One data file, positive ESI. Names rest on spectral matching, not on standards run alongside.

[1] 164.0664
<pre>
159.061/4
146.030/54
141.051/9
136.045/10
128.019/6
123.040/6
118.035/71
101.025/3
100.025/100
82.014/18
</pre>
Unassigned. tR 77 s.

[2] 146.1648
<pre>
146.165/29 C7H20N3+ precursor
129.139/22 C7H17N2+ (NH3 lost)
128.951/7
118.065/13
112.112/27
100.048/4
84.081/4
75.092/10 C3H11N2+ (C4H9N lost)
72.081/100 C4H10N+ (C3H10N2 lost)
58.066/5 C3H8N+ (C4H12N2 lost)
</pre>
The ion is C7H20N3+. tR 64 s.

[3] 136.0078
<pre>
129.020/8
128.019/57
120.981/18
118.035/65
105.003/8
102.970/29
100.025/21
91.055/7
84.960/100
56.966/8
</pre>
Not annotated. tR 74 s.

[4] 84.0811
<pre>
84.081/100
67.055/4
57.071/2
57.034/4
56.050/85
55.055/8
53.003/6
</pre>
No annotation. tR 55 s.

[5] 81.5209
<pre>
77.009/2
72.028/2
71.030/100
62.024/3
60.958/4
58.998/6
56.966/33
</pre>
Unknown. tR 76 s.

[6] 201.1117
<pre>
177.979/41
177.956/93
155.975/86
149.985/40
147.065/59 C6H11O4+ (C4H6 lost)
131.974/40
129.055/100 C6H9O3+ (C4H8O lost)
111.044/77 C6H7O2+ (C4H10O2 lost)
101.060/86 C5H9O2+ (C5H8O2 lost)
55.055/87 C4H7+ (C6H10O4 lost)
</pre>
The ion is C10H17O4+. tR 62 s.

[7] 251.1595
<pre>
251.160/39 C10H23N2O5+ precursor
234.133/14 C10H20NO5+ (NH3 lost)
233.149/16 C10H21N2O4+ (H2O lost)
232.927/26
222.943/9
216.123/43 C10H18NO4+ (H2O + NH3 lost)
215.139/29 C10H19N2O3+ (2 H2O lost)
204.933/10
198.112/32 C10H16NO3+ (2 H2O + NH3 lost)
72.081/100 C4H10N+ (C6H13NO5 lost)
</pre>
Ion C10H23N2O5+, likely [M+H]+ of C10H22N2O5; structure open. Likely class: Organooxygen compounds. tR 78 s.

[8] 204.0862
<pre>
204.086/19 C8H14NO5+ precursor
186.076/19 C8H12NO4+ (H2O lost)
181.951/28
162.076/18 C6H12NO4+ (C2H2O lost)
149.023/37
144.065/24 C6H10NO3+ (C2H4O2 lost)
138.055/27 C7H8NO2+ (CH6O3 lost)
126.055/100 C6H8NO2+ (C2H6O3 lost)
84.045/32 C4H6NO+ (C4H8O4 lost)
60.045/72 C2H6NO+ (C6H8O4 lost)
</pre>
The ion is C8H14NO5+. tR 63 s.

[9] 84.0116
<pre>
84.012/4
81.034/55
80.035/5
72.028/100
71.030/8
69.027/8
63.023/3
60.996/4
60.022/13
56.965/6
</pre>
No confident match or formula. tR 77 s.

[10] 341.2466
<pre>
341.246/100 C23H33O2+ precursor
323.236/25 C23H31O+ (H2O lost)
305.228/7
281.226/17 C21H29+ (C2H4O2 lost)
254.203/18 C19H26+•
213.163/9 C16H21+ (C7H12O2 lost)
199.148/7 C15H19+ (C8H14O2 lost)
161.132/10 C12H17+ (C11H16O2 lost)
107.086/9 C8H11+
95.086/7 C7H11+
</pre>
The ion is C23H33O2+. tR 63 s.

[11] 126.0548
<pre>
126.055/62 C6H8NO2+ precursor
109.029/33 C6H5O2+ (NH3 lost)
108.045/100 C6H6NO+ (H2O lost)
98.060/16 C5H8NO+ (CO lost)
84.960/17
84.081/7
84.045/76 C4H6NO+ (C2H2O lost)
81.034/15 C5H5O+ (CH3NO lost)
80.050/17 C5H6N+ (CH2O2 lost)
71.050/7 C4H7O+ (C2HNO lost)
</pre>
Ion C6H8NO2+, likely [M+H]+ of C6H7NO2; structure open. tR 65 s.

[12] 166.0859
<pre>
166.085/16 C9H12NO2+ precursor
149.059/3
148.018/5
142.967/5
138.055/6 C7H8NO2+ (C2H4 lost)
131.049/3
121.065/3
120.081/100 C8H10N+ (CH2O2 lost)
108.045/6 C6H6NO+ (C3H6O lost)
84.960/3
</pre>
The ion is C9H12NO2+. tR 62 s.

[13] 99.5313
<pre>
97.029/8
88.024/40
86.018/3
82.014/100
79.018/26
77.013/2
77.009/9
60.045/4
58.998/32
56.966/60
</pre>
Unknown. tR 73 s.

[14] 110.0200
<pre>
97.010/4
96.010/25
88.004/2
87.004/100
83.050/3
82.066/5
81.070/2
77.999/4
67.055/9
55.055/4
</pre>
Not annotated. tR 58 s.

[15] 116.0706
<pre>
116.071/48 C5H10NO2+ precursor
98.060/5 C5H8NO+ (H2O lost)
93.037/25
92.948/5
88.076/10 C4H10NO+ (CO lost)
81.034/19 C5H5O+ (H2O + NH3 lost)
74.938/6
72.028/38
70.066/100 C4H8N+ (CH2O2 lost)
56.966/53
</pre>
Ion C5H10NO2+, likely [M+H]+ of C5H9NO2; structure open. tR 68 s.
Chance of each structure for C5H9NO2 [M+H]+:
  Allylglycine, C=CCC(N)C(=O)O 15%
  Proline, O=C(O)C1CCCN1 8%
  3-amino-5-methyloxolan-2-one, CC1CC(N)C(=O)O1 4%
  something else 73%

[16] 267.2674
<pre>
109.101/39 C8H13+ (C10H22O lost)
97.101/27 C7H13+ (C11H22O lost)
95.086/88 C7H11+ (C11H24O lost)
85.102/54 C6H13+ (C12H22O lost)
83.086/32 C6H11+ (C12H24O lost)
81.070/56 C6H9+ (C12H26O lost)
71.086/88 C5H11+ (C13H24O lost)
69.070/30 C5H9+ (C13H26O lost)
67.055/34 C5H7+
57.071/100 C4H9+
</pre>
The ion is C18H35O+. Likely class: Fatty Acyls. tR 57 s.

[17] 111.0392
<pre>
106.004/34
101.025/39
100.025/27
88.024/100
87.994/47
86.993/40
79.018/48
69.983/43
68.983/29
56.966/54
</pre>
Unknown. tR 76 s.

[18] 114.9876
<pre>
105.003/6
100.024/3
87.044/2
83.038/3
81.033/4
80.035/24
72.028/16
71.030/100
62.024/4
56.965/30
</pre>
No annotation. tR 75 s.

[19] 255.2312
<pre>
135.117/37 C10H15+ (C6H16O2 lost)
97.101/87 C7H13+ (C9H18O2 lost)
95.086/44 C7H11+ (C9H20O2 lost)
85.102/44 C6H13+ (C10H18O2 lost)
83.086/100 C6H11+ (C10H20O2 lost)
81.070/44 C6H9+ (C10H22O2 lost)
71.086/58 C5H11+ (C11H20O2 lost)
69.071/96 C5H9+ (C11H22O2 lost)
57.071/94 C4H9+ (C12H22O2 lost)
55.055/38 C4H7+
</pre>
The ion is C16H31O2+. Likely class: Fatty Acyls. tR 61 s.

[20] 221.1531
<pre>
221.153/80 C14H21O2+ precursor
193.158/100 C13H21O+ (CO lost)
175.148/47 C13H19+ (CH2O2 lost)
165.091/60 C10H13O2+ (C4H8 lost)
153.090/41 C9H13O2+ (C5H8 lost)
137.096/52 C9H13O+ (C5H8O lost)
121.065/42 C8H9O+ (C6H12O lost)
111.081/85 C7H11O+ (C7H10O lost)
109.101/37 C8H13+ (C6H8O2 lost)
57.071/68 C4H9+ (C10H12O2 lost)
</pre>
The ion is C14H21O2+. tR 61 s.

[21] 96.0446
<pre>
96.045/100 C5H6NO+ precursor
93.070/3
79.055/1
69.034/7 C4H5O+ (HCN lost)
68.050/30 C4H6N+ (CO lost)
67.055/19
55.054/6
55.018/1
53.039/2 C4H5+ (HNCO lost)
53.002/1
</pre>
The ion is C5H6NO+. tR 53 s.

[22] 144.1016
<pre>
144.101/20 C7H14NO2+ precursor
127.039/32
121.966/26
99.044/100 C5H7O2+ (C2H7N lost)
98.097/16 C6H12N+ (CH2O2 lost)
98.060/41 C5H8NO+ (C2H6O lost)
85.029/9 C4H5O2+ (C3H9N lost)
84.960/30
71.050/26 C4H7O+ (C3H7NO lost)
70.066/8 C4H8N+ (C3H6O2 lost)
</pre>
The ion is C7H14NO2+. tR 53 s.

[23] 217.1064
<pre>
217.107/67 C10H17O5+ precursor
199.096/10 C10H15O4+ (H2O lost)
173.081/100 C8H13O4+ (C2H4O lost)
155.070/89 C8H11O3+ (C2H6O2 lost)
142.996/5
129.055/21 C6H9O3+ (C4H8O2 lost)
111.044/48 C6H7O2+ (C4H10O3 lost)
101.060/11 C5H9O2+ (C5H8O3 lost)
89.060/22 C4H9O2+ (C6H8O3 lost)
83.050/8 C5H7O+ (C5H10O4 lost)
</pre>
The ion is C10H17O5+. tR 59 s.

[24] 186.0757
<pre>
186.076/25 C8H12NO4+ precursor
181.951/16
168.065/10 C8H10NO3+ (H2O lost)
163.940/10
146.961/7
144.065/20 C6H10NO3+ (C2H2O lost)
126.055/100 C6H8NO2+ (C2H4O2 lost)
123.945/11
98.060/7 C5H8NO+ (C3H4O3 lost)
84.045/30 C4H6NO+ (C4H6O3 lost)
</pre>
The ion is C8H12NO4+. tR 66 s.
Chance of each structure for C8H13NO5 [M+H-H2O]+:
  CC(=O)NC1C2OCC(O2)C(O)C1O 16%
  something else 84%

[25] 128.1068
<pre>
128.107/46 C7H14NO+ precursor
110.060/15
101.060/26
100.076/27 C5H10NO+ (C2H4 lost)
83.086/22 C6H11+ (CH3NO lost)
83.050/34 C5H7O+ (C2H7N lost)
82.066/100 C5H8N+ (C2H6O lost)
59.050/13 C3H7O+ (C4H7N lost)
55.935/17
55.055/57 C4H7+ (C3H7NO lost)
</pre>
The ion is C7H14NO+. tR 52 s.
Chance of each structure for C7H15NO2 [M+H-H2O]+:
  2-Aminoheptanoic acid, CCCCCC(N)C(=O)O 7%
  2-amino-4-methylhexanoic acid, CCC(C)CC(N)C(=O)O 3%
  something else 90%

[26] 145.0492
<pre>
145.049/27 C6H9O4+ precursor
129.139/9
127.039/28 C6H7O3+ (H2O lost)
121.966/10
112.112/11
99.044/100 C5H7O2+ (CH2O2 lost)
85.029/7 C4H5O2+ (C2H4O2 lost)
81.034/7 C5H5O+ (CH2O2 + H2O lost)
72.081/41
71.050/24 C4H7O+ (C2H2O3 lost)
</pre>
The ion is C6H9O4+. tR 65 s.

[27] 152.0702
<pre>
152.070/100 C8H10NO2+ precursor
129.979/24
125.060/40 C7H9O2+ (HCN lost)
125.002/26
111.044/49 C6H7O2+ (C2H3N lost)
110.060/28 C6H8NO+ (C2H2O lost)
107.049/42 C7H7O+ (CH3NO lost)
97.008/24
93.070/28 C7H9+ (CHNO2 lost)
92.900/28
</pre>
The ion is C8H10NO2+. tR 55 s.

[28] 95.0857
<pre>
95.086/100 C7H11+ precursor
93.070/10
81.033/3
72.028/4
71.030/2
68.050/19
67.055/68 C5H7+ (C2H4 lost)
65.039/4 C5H5+ (C2H6 lost)
55.055/16 C4H7+ (C3H4 lost)
53.039/8 C4H5+ (C3H6 lost)
</pre>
The ion is C7H11+. tR 49 s.
Chance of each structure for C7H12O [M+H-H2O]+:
  2E,4Z-Heptadien-1-ol, CCC=CC=CCO 13%
  something else 87%

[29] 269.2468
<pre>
269.248/88 C17H33O2+ precursor
121.101/48 C9H13+ (C8H20O2 lost)
109.101/47 C8H13+ (C9H20O2 lost)
97.101/57 C7H13+ (C10H20O2 lost)
95.086/90 C7H11+ (C10H22O2 lost)
83.086/71 C6H11+ (C11H22O2 lost)
81.070/100 C6H9+ (C11H24O2 lost)
71.086/51 C5H11+ (C12H22O2 lost)
69.070/53 C5H9+
57.071/68 C4H9+
</pre>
The ion is C17H33O2+. tR 63 s.

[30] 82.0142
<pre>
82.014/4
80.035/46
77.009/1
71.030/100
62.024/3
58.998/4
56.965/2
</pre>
Not annotated. tR 74 s.

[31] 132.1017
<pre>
132.102/4 C6H14NO2+ precursor
113.964/23
108.958/5
90.948/21
90.904/2
87.100/1
86.097/100 C5H12N+ (CH2O2 lost)
86.061/1
72.938/41
69.070/4
</pre>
Ion C6H14NO2+, likely [M+H]+ of C6H13NO2; structure open. Likely class: Carboxylic acids and derivatives. tR 62 s.
Chance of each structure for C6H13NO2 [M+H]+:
  Leucine, CC(C)CC(N)C(=O)O 44%
  Isoleucine, CCC(C)C(N)C(=O)O 6%
  something else 50%

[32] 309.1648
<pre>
309.165/16 C12H25N2O7+ precursor
291.155/18 C12H23N2O6+ (H2O lost)
273.144/53 C12H21N2O5+ (2 H2O lost)
258.963/13
255.133/10 C12H19N2O4+ (3 H2O lost)
225.123/100 C11H17N2O3+ (CH8O4 lost)
130.086/45 C6H12NO2+ (C6H13NO5 lost)
128.071/91 C6H10NO2+ (C6H15NO5 lost)
110.060/15 C6H8NO+ (C6H17NO6 lost)
84.081/45 C5H10N+
</pre>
[M+H]+, C12H24N2O7, NC(CCCCNCC(=O)C(O)C(O)C(O)CO)C(=O)O, fructosyl-lysine [level 2] Stereochemistry is not determined. tR 77 s.

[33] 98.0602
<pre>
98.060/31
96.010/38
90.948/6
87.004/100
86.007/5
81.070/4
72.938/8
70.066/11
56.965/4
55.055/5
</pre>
No confident match or formula. tR 49 s.

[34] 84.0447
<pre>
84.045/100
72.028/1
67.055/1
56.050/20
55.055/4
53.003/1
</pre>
Unknown. tR 63 s.

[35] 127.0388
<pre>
127.039/100 C6H7O3+ precursor
109.028/41 C6H5O2+ (H2O lost)
108.044/9
99.044/6 C5H7O2+ (CO lost)
84.045/10
82.066/5
81.070/7
81.034/15 C5H5O+ (CH2O2 lost)
71.050/8 C4H7O+ (C2O2 lost)
53.039/5 C4H5+ (C2H2O3 lost)
</pre>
The ion is C6H7O3+. tR 59 s.

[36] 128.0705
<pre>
128.071/100 C6H10NO2+ precursor
112.112/46
110.060/11 C6H8NO+ (H2O lost)
101.060/14 C5H9O2+ (HCN lost)
100.076/24 C5H10NO+ (CO lost)
84.081/12 C5H10N+ (CO2 lost)
83.050/21 C5H7O+ (CH3NO lost)
82.066/83 C5H8N+ (CH2O2 lost)
72.081/14 C4H10N+ (C2O2 lost)
55.055/33 C4H7+ (C2H3NO2 lost)
</pre>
The ion is C6H10NO2+. tR 67 s.

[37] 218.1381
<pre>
200.128/100 C10H18NO3+ (H2O lost)
194.982/53
176.972/42
174.084/48
156.073/45
146.961/28
129.055/30 C6H9O3+ (C4H11NO lost)
111.044/29 C6H7O2+ (C4H13NO2 lost)
98.097/60 C6H12N+ (C4H8O4 lost)
84.081/33 C5H10N+ (C5H10O4 lost)
</pre>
The ion is C10H20NO4+. tR 64 s.

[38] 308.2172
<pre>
308.218/100 C13H30N3O5+ precursor
290.207/21 C13H28N3O4+ (H2O lost)
272.197/30 C13H26N3O3+ (2 H2O lost)
216.123/29 C10H18NO4+ (C3H12N2O lost)
185.128/23
146.165/22 C7H20N3+ (C6H10O5 lost)
129.139/53 C7H17N2+ (C6H13NO5 lost)
112.112/30 C7H14N+ (C6H16N2O5 lost)
84.081/36 C5H10N+
72.081/30 C4H10N+
</pre>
Ion C13H30N3O5+, likely [M+H]+ of C13H29N3O5; structure open. tR 68 s.

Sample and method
Sample origin: Mus musculus
Sample metadata: treatment: high-fat diet
Title: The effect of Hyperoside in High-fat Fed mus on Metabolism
Tags: hyperin, intestinal flora, transcriptomics, metabolomics
MassIVE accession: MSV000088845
